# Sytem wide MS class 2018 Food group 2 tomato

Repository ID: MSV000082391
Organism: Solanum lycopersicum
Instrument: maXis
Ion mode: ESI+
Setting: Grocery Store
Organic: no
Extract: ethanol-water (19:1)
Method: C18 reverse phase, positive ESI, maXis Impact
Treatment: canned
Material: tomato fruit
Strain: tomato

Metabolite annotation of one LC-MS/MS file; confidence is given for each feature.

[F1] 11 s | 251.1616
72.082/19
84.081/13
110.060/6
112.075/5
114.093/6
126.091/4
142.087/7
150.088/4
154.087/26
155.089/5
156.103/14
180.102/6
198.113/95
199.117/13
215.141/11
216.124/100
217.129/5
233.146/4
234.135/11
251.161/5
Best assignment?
Ion C10H23N2O5+, likely [M+H]+ of C10H22N2O5; structure open. Likely class: Organooxygen compounds. (p = 0.99).
Assigned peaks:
72.082 C4H10N+
84.081 C5H10N+
110.060 C6H8NO+
114.093 C6H12NO+
142.087 C7H12NO2+
154.087 C8H12NO2+ (C2H11NO3 lost)
156.103 C8H14NO2+ (C2H9NO3 lost)
180.102 C10H14NO2+ (H9NO3 lost)
198.113 C10H16NO3+ (2 H2O + NH3 lost)
215.141 C10H19N2O3+ (2 H2O lost)
216.124 C10H18NO4+ (H2O + NH3 lost)
234.135 C10H20NO5+ (NH3 lost)
251.161 C10H23N2O5+ (precursor)
Possible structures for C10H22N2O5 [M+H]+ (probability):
10% NCCCCNCC(=O)C(O)C(O)C(O)CO (in silico)
6% NCCCCNCC1(O)OCC(O)C(O)C1O (in silico)
4% NCCCCNC(C=O)C(O)C(O)C(O)CO (in silico)
80% not listed

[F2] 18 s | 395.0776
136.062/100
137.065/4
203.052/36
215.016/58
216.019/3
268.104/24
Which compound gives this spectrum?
No annotation.

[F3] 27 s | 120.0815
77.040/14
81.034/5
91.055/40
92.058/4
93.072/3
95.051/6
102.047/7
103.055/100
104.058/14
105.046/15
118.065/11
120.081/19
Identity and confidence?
Composition C8H10N+; not identified further. (p = 1.00).
Assigned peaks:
77.040 C6H5+ (C2H5N lost)
91.055 C7H7+ (CH3N lost)
103.055 C8H7+ (NH3 lost)
120.081 C8H10N+ (precursor)

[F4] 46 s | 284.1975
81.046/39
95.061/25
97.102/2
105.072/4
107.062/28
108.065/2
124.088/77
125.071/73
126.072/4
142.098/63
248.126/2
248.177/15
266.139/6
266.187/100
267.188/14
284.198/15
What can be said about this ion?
Composition C14H26N3O3+; not identified further. (p = 1.00).
Assigned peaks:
81.046 C4H5N2+
95.061 C5H7N2+
107.062 C6H7N2+
124.088 C6H10N3+
125.071 C6H9N2O+
142.098 C6H12N3O+
248.177 C14H22N3O+ (2 H2O lost)
266.187 C14H24N3O2+ (H2O lost)
284.198 C14H26N3O3+ (precursor)

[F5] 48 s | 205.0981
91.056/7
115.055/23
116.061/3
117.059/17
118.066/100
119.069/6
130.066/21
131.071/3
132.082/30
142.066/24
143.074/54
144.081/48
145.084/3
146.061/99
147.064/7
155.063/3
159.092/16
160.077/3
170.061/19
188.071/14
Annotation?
Putatively Tryptophan (C11H12N2O2, [M+H]+): c1cccc2c(CC(N)C(=O)O)c[nH]c12 Stereochemistry is not determined.
Assigned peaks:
91.056 C7H7+
115.055 C9H7+ (C2H6N2O2 lost)
117.059 C8H7N+•
118.066 C8H8N+ (C3H5NO2 lost)
130.066 C9H8N+ indolylmethyl (quinolinium)
132.082 C9H10N+ (C2H3NO2 lost)
142.066 C10H8N+ (CH5NO2 lost)
143.074 C10H9N+•
144.081 C10H10N+ (CH3NO2 lost)
146.061 C9H8NO+ (C2H5NO lost)
159.092 C10H11N2+ tryptophan immonium
170.061 C11H8NO+ (H2O + NH3 lost)
188.071 C11H10NO2+ (NH3 lost)

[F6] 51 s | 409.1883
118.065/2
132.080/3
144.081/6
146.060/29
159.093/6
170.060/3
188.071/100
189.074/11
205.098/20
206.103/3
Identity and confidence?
Composition C22H25N4O4+; not identified further. Likely class: Indoles and derivatives. (p = 0.99).
Assigned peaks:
144.081 C10H10N+
146.060 C9H8NO+
159.093 C10H11N2+
188.071 C11H10NO2+
205.098 C11H13N2O2+
Possible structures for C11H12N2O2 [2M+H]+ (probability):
30% Tryptophan, NC(Cc1c[nH]c2ccccc12)C(=O)O
70% not listed

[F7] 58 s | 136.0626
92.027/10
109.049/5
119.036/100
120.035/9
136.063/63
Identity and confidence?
Composition C5H6N5+; not identified further. (p = 1.00).
Assigned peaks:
119.036 C5H3N4+ (NH3 lost)
136.063 C5H6N5+ (precursor)

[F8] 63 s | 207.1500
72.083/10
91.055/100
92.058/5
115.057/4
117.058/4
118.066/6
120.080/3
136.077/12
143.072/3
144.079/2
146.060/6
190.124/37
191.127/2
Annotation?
Ion C12H19N2O+, likely [M+H]+ of C12H18N2O; structure open. Likely class: Benzene and substituted derivatives. (p = 1.00).
Assigned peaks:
91.055 C7H7+
118.066 C8H8N+ (C4H11NO lost)
136.077 C8H10NO+ (C4H9N lost)
190.124 C12H16NO+ (NH3 lost)
Possible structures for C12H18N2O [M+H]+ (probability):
21% N-(4-aminobutyl)-2-phenylacetamide, NCCCCNC(=O)Cc1ccccc1 (in silico)
79% not listed

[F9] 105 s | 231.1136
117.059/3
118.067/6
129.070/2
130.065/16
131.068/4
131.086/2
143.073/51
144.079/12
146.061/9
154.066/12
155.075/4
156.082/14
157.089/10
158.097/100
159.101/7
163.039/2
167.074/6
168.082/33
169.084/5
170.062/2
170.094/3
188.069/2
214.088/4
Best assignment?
C13H14N2O2, seen as [M+H]+. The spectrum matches Tetrahydroharman-3-carboxylic acid, c1cccc2c3c([nH]c12)C(C)NC(C(=O)O)C3 (MSI level 2). Isomers are not excluded.
Assigned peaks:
130.065 C9H8N+ indolylmethyl (quinolinium)
143.073 C10H9N+•
146.061 C9H8NO+ (C4H7NO lost)
154.066 C11H8N+ (C2H7NO2 lost)
156.082 C11H10N+ (C2H5NO2 lost)
158.097 C11H12N+ (C2H3NO2 lost)
168.082 C12H10N+ (CH5NO2 lost)
214.088 C13H12NO2+ (NH3 lost)

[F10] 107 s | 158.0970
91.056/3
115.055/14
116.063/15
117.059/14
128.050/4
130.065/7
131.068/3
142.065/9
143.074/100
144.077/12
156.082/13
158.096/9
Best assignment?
Composition C11H12N+; not identified further. Possibly formed in the source. (p = 1.00).
Assigned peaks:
115.055 C9H7+ (C2H5N lost)
116.063 C9H8+•
117.059 C8H7N+•
130.065 C9H8N+ (C2H4 lost)
142.065 C10H8N+ (CH4 lost)
143.074 C10H9N+•
158.096 C11H12N+ (precursor)

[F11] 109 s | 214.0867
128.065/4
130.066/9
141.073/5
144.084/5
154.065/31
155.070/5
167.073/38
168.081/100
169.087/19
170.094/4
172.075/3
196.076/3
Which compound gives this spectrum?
Composition C13H12NO2+; not identified further. (p = 1.00).
Assigned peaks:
130.066 C9H8N+ (C4H4O2 lost)
154.065 C11H8N+ (C2H4O2 lost)
167.073 C12H9N+•
168.081 C12H10N+ (CH2O2 lost)

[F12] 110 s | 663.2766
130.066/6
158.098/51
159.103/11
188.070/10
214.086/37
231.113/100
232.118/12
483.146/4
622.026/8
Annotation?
No annotation.

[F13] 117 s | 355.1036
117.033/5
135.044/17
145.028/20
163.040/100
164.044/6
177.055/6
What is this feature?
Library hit: Chlorogenic Acid; C16H18O9; [M+H]+; O=C(O)C1(O)CC(O)C(O)C(OC(=O)C=Cc2ccc(O)c(O)c2)C1. Could also be Cryptochlorogenic acid (O=C(C=Cc1ccc(O)c(O)c1)OC1C(O)CC(O)(C(=O)O)CC1O). Compound class: Organic oxygen compounds > Organooxygen compounds.
Assigned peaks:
117.033 C8H5O+
135.044 C8H7O2+
145.028 C9H5O2+
163.040 C9H7O3+
177.055 C10H9O3+

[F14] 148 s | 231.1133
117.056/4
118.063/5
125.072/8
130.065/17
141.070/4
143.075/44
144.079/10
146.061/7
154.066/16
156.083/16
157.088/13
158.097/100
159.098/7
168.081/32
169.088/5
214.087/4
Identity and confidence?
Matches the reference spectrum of Tetrahydroharman-3-carboxylic acid. Formula C13H14N2O2, ion [M+H]+, structure CC1NC(C(=O)O)Cc2c1[nH]c1ccccc21. (Alkaloids and derivatives > Harmala alkaloids).
Assigned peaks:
143.075 C10H9N+•
146.061 C9H8NO+ (C4H7NO lost)
154.066 C11H8N+ (C2H7NO2 lost)
158.097 C11H12N+ (C2H3NO2 lost)
168.081 C12H10N+ (CH5NO2 lost)
214.087 C13H12NO2+ (NH3 lost)

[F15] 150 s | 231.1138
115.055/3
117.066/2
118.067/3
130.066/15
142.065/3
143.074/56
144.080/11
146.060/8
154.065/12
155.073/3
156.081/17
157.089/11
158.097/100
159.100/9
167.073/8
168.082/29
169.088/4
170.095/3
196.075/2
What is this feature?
[M+H]+ of Tetrahydroharman-3-carboxylic acid (C13H14N2O2); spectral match. CC1NC(C(=O)O)Cc2c1[nH]c1ccccc21. (Harmala alkaloids).
Assigned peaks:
117.066 C4H9N2O2+
130.066 C9H8N+ indolylmethyl (quinolinium)
142.065 C10H8N+ (C3H7NO2 lost)
143.074 C10H9N+•
146.060 C9H8NO+ (C4H7NO lost)
154.065 C11H8N+ (C2H7NO2 lost)
156.081 C11H10N+ (C2H5NO2 lost)
157.089 C11H11N+•
158.097 C11H12N+ (C2H3NO2 lost)
168.082 C12H10N+ (CH5NO2 lost)

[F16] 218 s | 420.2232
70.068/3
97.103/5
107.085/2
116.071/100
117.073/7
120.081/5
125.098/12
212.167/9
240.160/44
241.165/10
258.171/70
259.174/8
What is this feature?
Ion C19H34NO9+, likely [M+H]+ of C19H33NO9; structure open. Likely class: Fatty Acyls. (p = 0.90).
Assigned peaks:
116.071 C5H10NO2+
120.081 C8H10N+
125.098 C8H13O+
212.167 C12H22NO2+
240.160 C13H22NO3+
258.171 C13H24NO4+

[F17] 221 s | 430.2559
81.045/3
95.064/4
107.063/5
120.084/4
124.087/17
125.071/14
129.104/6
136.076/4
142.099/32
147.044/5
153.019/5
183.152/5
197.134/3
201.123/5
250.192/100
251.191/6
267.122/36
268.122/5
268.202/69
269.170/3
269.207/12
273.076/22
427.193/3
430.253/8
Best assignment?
Ion C20H36N3O7+, likely [M+H]+ of C20H35N3O7; structure open. Likely class: Fatty Acyls. (p = 0.96).
Assigned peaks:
124.087 C6H10N3+
125.071 C6H9N2O+
129.104 C6H13N2O+
142.099 C6H12N3O+
147.044 C9H7O2+
153.019 C7H5O4+
250.192 C14H24N3O+
267.122 C12H17N3O4+•
268.202 C14H26N3O2+
430.253 C20H36N3O7+ (precursor)
Possible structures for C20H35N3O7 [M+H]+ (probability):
22% CCCCCCCC(=O)NC(COC1OC(CO)C(O)C(O)C1O)Cc1cnc[nH]1 (in silico)
78% not listed

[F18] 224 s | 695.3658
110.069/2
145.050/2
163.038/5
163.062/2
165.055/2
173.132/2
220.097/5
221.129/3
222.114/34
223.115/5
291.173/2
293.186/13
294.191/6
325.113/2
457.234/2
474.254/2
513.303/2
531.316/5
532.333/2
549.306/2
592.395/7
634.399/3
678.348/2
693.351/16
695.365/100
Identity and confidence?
Unknown.

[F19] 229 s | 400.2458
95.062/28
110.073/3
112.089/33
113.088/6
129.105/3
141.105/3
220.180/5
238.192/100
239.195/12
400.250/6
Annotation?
Ion C19H34N3O6+, likely [M+H]+ of C19H33N3O6; structure open. (p = 0.93).
Assigned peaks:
95.062 C5H7N2+
238.192 C13H24N3O+
400.250 C19H34N3O6+ (precursor)
Possible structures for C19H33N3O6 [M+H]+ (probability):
18% CCCCCCCC(=O)NCCc1cncn1C1OC(CO)C(O)C(O)C1O (in silico)
82% not listed

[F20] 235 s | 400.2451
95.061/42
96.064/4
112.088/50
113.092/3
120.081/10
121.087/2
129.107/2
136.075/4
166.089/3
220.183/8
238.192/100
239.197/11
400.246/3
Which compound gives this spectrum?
Ion C19H34N3O6+, likely [M+H]+ of C19H33N3O6; structure open. (p = 0.93).
Assigned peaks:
95.061 C5H7N2+
112.088 C5H10N3+
120.081 C8H10N+
238.192 C13H24N3O+
400.246 C19H34N3O6+ (precursor)
Possible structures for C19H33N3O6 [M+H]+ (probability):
18% CCCCCCCC(=O)NCCc1cncn1C1OC(CO)C(O)C(O)C1O (in silico)
82% not listed

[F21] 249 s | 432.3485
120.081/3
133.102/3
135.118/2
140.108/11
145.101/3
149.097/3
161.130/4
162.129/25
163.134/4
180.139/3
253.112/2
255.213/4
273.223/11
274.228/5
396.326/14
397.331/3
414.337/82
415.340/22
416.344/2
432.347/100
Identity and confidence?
Composition C27H46NO3+; not identified further. (p = 1.00).
Assigned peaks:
140.108 C8H14NO+
162.129 C11H16N+
180.139 C11H18NO+
255.213 C19H27+
273.223 C19H29O+
396.326 C27H42NO+ (2 H2O lost)
414.337 C27H44NO2+ (H2O lost)
432.347 C27H46NO3+ (precursor)

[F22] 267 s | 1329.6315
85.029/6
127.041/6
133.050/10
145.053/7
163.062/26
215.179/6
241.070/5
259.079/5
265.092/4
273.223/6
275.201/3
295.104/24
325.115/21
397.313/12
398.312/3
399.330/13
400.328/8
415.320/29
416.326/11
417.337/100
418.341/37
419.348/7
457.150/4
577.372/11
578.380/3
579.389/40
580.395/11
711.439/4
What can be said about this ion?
Unknown.
